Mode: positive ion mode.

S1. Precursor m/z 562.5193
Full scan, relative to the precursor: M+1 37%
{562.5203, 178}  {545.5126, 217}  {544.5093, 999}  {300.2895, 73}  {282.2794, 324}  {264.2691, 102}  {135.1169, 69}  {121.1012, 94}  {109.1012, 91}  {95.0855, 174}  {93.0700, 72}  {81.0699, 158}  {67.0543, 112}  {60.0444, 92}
Lipid Cer 36:3;O2 (C36H67NO3, [M+H]+); chains and positions are not fixed. (p = 0.91). It comes off at 350 s. Collision energy 30.
Assigned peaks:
  60.0444 = C2H6NO+
  67.0543 = C5H7+
  81.0699 = C6H9+
  93.0700 = C7H9+
  95.0855 = C7H11+
  109.1012 = C8H13+
  121.1012 = C9H13+
  135.1169 = C10H15+
  264.2691 = C18H34N+
  282.2794 = C18H36NO+
  300.2895 = C18H38NO2+
  544.5093 = C36H66NO2+ loss of H2O
  562.5203 = C36H68NO3+ precursor

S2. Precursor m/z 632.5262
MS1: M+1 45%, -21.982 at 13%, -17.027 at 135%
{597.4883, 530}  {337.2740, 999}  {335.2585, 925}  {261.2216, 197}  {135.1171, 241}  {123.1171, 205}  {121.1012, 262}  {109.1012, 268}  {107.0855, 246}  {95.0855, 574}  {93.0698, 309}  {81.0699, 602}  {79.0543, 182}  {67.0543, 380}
Head-group and chain ions give diacylglycerol: DG 18:2_18:3, C39H66O5, [M+NH4]+. It comes off at 350 s. Collision energy 30.
Assigned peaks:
  67.0543 = C5H7+
  79.0543 = C6H7+
  81.0699 = C6H9+
  93.0698 = C7H9+
  95.0855 = C7H11+
  107.0855 = C8H11+
  109.1012 = C8H13+
  121.1012 = C9H13+
  123.1171 = C9H15+
  135.1171 = C10H15+
  261.2216 = C18H29O+
  335.2585 = C21H35O3+
  337.2740 = C21H37O3+
  597.4883 = C39H65O4+ loss of H2O + NH3

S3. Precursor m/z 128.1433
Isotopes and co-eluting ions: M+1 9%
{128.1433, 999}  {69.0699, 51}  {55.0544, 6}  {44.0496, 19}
The ion is C8H18N+. (p = 1.00). It comes off at 351 s. Collision energy 30.
Assigned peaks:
  44.0496 = C2H6N+ loss of C6H12
  55.0544 = C4H7+ loss of C4H11N
  69.0699 = C5H9+ loss of C3H9N
  128.1433 = C8H18N+ precursor

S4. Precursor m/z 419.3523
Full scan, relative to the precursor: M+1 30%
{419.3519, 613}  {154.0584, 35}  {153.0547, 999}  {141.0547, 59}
Likely formula C27H46O3 ([M+H]+, ion C27H47O3+). (p = 0.91). It comes off at 351 s. Collision energy 30.
Assigned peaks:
  141.0547 = C7H9O3+
  153.0547 = C8H9O3+
  419.3519 = C27H47O3+ precursor
Structure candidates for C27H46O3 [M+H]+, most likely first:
  8% CCCCCCCCCCCCCCCCCCCCC1=CC(=O)C=C(OC)C1=O (in silico)
  4% COc1c(O)cc(O)cc1CCC(C)CCCC(C)CCCC(C)CCC=C(C)C
  88% other

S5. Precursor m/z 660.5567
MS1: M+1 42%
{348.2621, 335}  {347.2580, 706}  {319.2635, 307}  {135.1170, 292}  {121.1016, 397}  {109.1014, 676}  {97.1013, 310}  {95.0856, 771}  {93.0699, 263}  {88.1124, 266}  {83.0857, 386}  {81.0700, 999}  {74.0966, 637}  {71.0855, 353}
Best ion formula, uncertain: C41H74NO5+. (p = 0.56). It comes off at 352 s. Collision energy 30.
Assigned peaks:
  71.0855 = C5H11+
  74.0966 = C4H12N+
  81.0700 = C6H9+
  83.0857 = C6H11+
  88.1124 = C5H14N+
  93.0699 = C7H9+
  95.0856 = C7H11+
  97.1013 = C7H13+
  109.1014 = C8H13+
  121.1016 = C9H13+
  135.1170 = C10H15+
  319.2635 = C21H35O2+
  347.2580 = C22H35O3+

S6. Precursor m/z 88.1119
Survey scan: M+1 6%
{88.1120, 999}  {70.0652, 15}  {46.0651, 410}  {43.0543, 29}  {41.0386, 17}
Best ion formula, uncertain: C5H14N+. (p = 0.89). It comes off at 352 s. Collision energy 30.
Assigned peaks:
  41.0386 = C3H5+ loss of C2H9N
  43.0543 = C3H7+ loss of C2H7N
  46.0651 = C2H8N+ loss of C3H6
  88.1120 = C5H14N+ precursor

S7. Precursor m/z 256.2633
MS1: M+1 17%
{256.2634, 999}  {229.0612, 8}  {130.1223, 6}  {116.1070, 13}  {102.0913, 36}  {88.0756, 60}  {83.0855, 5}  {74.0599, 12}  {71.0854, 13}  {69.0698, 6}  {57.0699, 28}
Putatively Palmitamide (C16H33NO, [M+H]+): CCCCCCCCCCCCCCCC(N)=O In shorthand, FA 16:0 amide. Chain isomers are possible. (Lipids and lipid-like molecules > Fatty Acyls). It comes off at 353 s. Collision energy 30.
Assigned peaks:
  57.0699 = C4H9+
  69.0698 = C5H9+
  71.0854 = C5H11+
  74.0599 = C3H8NO+
  83.0855 = C6H11+
  88.0756 = C4H10NO+
  102.0913 = C5H12NO+
  116.1070 = C6H14NO+
  130.1223 = C7H16NO+
  256.2634 = C16H34NO+ precursor

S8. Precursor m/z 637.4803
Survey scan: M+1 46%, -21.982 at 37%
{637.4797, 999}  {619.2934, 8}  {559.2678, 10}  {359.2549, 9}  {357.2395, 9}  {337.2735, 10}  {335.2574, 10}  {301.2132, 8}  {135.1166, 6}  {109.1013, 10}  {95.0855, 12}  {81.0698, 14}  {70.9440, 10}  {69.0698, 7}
Best ion formula, uncertain: C39H66NaO5+. It comes off at 353 s. Collision energy 30.
Assigned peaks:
  69.0698 = C5H9+
  81.0698 = C6H9+
  95.0855 = C7H11+
  109.1013 = C8H13+
  135.1166 = C10H15+
  301.2132 = C18H30NaO2+
  335.2574 = C21H35O3+
  337.2735 = C21H37O3+
  357.2395 = C21H34NaO3+
  359.2549 = C21H36NaO3+
  637.4797 = C39H66NaO5+ precursor

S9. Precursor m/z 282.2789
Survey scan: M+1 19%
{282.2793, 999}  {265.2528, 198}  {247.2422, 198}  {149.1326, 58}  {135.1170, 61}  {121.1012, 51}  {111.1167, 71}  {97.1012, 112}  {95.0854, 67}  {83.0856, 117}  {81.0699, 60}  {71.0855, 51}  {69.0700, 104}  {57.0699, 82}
The ion is C18H36NO+. Class: Fatty Acyls. (p = 1.00). It comes off at 353 s. Collision energy 30.
Assigned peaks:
  57.0699 = C4H9+
  69.0700 = C5H9+
  71.0855 = C5H11+
  81.0699 = C6H9+
  83.0856 = C6H11+
  95.0854 = C7H11+
  97.1012 = C7H13+
  111.1167 = C8H15+
  121.1012 = C9H13+
  135.1170 = C10H15+
  149.1326 = C11H17+
  247.2422 = C18H31+ loss of H2O + NH3
  265.2528 = C18H33O+ loss of NH3
  282.2793 = C18H36NO+ precursor

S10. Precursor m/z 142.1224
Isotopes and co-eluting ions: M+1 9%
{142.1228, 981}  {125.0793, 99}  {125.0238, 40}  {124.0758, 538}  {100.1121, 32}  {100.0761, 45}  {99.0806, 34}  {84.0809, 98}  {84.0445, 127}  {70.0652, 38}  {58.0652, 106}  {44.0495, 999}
Likely formula C8H15NO ([M+H]+, ion C8H16NO+). (p = 0.93). It comes off at 353 s. Collision energy 30.
Assigned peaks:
  44.0495 = C2H6N+ loss of C6H10O
  58.0652 = C3H8N+ loss of C5H8O
  84.0445 = C4H6NO+ loss of C4H10
  84.0809 = C5H10N+ loss of C3H6O
  100.0761 = C5H10NO+ loss of C3H6
  142.1228 = C8H16NO+ precursor

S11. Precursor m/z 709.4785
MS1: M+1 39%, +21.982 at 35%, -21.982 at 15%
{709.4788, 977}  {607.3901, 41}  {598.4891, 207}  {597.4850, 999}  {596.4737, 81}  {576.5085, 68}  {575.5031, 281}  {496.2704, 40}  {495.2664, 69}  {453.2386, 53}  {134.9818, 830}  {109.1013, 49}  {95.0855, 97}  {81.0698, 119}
Likely formula C38H71O8P ([M+Na]+, ion C38H71NaO8P+). Class: Glycerophospholipids. (p = 0.96). It comes off at 354 s. Collision energy 30.
Assigned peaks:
  81.0698 = C6H9+
  95.0855 = C7H11+
  109.1013 = C8H13+
  134.9818 = CH5NaO4P+
  453.2386 = C22H39NaO6P+
  709.4788 = C38H71NaO8P+ precursor
Structure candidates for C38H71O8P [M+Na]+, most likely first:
  30% CCCCCC=CCC=CCCCCCCCC(=O)OC(COC(=O)CCCCCCCCCCCCCCC)COP(=O)(O)OC
  5% CCCCCC=CCC=CCCCCCCCC(=O)OCC(COP(=O)(O)OC)OC(=O)CCCCCCCCCCCCCCC (in silico)
  4% CCCCCCC=CCC=CCCCCCCCC(=O)OC(COC(=O)CCCCCCCCCCCCCC)COP(=O)(O)OC
  3% CCCCCC=CCC=CCCCCCCCCCC(=O)OC(COC(=O)CCCCCCCCCCCCC)COP(=O)(O)OC
  58% other

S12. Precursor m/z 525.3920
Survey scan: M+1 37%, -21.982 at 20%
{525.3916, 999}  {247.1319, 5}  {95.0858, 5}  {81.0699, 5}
The ion is C32H54NaO4+. This ion alone may not settle the call. (p = 0.93). It comes off at 354 s. Collision energy 30.
Assigned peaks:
  81.0699 = C6H9+
  95.0858 = C7H11+
  247.1319 = C15H19O3+
  525.3916 = C32H54NaO4+ precursor

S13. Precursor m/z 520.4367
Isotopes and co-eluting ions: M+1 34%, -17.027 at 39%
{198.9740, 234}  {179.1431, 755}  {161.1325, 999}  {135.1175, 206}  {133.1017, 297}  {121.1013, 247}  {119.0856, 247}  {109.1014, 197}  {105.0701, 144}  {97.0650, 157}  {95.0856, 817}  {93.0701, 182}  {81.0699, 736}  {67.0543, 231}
Best ion formula, uncertain: C32H58NO4+. (p = 0.69). It comes off at 354 s. Collision energy 30.
Assigned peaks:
  67.0543 = C5H7+
  81.0699 = C6H9+
  93.0701 = C7H9+
  95.0856 = C7H11+
  97.0650 = C6H9O+
  105.0701 = C8H9+
  109.1014 = C8H13+
  119.0856 = C9H11+
  121.1013 = C9H13+
  133.1017 = C10H13+
  135.1175 = C10H15+
  161.1325 = C12H17+
  179.1431 = C12H19O+

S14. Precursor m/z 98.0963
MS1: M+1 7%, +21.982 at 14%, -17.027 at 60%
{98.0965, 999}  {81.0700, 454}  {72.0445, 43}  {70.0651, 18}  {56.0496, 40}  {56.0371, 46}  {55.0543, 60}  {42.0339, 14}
Best ion formula, uncertain: C6H12N+. (p = 0.87). It comes off at 355 s. Collision energy 30.
Assigned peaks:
  55.0543 = C4H7+ loss of C2H5N
  56.0496 = C3H6N+ loss of C3H6
  81.0700 = C6H9+ loss of NH3
  98.0965 = C6H12N+ precursor

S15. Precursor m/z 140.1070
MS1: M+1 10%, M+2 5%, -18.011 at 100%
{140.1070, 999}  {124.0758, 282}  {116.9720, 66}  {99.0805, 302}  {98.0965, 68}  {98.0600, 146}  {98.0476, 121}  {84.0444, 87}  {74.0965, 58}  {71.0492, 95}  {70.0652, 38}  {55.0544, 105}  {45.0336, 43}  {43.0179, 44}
The ion is C8H14NO+. (p = 0.96). It comes off at 355 s. Collision energy 30.
Assigned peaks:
  43.0179 = C2H3O+ loss of C6H11N
  45.0336 = C2H5O+ loss of C6H9N
  55.0544 = C4H7+ loss of C4H7NO
  70.0652 = C4H8N+ loss of C4H6O
  71.0492 = C4H7O+ loss of C4H7N
  74.0965 = C4H12N+ loss of C4H2O
  84.0444 = C4H6NO+ loss of C4H8
  98.0600 = C5H8NO+ loss of C3H6
  98.0965 = C6H12N+ loss of C2H2O
  99.0805 = C6H11O+ loss of C2H3N
  124.0758 = C7H10NO+ loss of CH4
  140.1070 = C8H14NO+ precursor

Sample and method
Organism: Medicago sativa (alfalfa silage)
Instrument: Thermo Orbitrap Exploris 120
Treatment: no inoculation (water spray control)
Method: positive mode
Material: alfalfa silage
Sample: sample source: CK Silage; factor: No inoculation; chromatography: Reversed phase; Phenomenex Kinetex HILIC (50 x 2.1 mm, 2.6 μm)
Title: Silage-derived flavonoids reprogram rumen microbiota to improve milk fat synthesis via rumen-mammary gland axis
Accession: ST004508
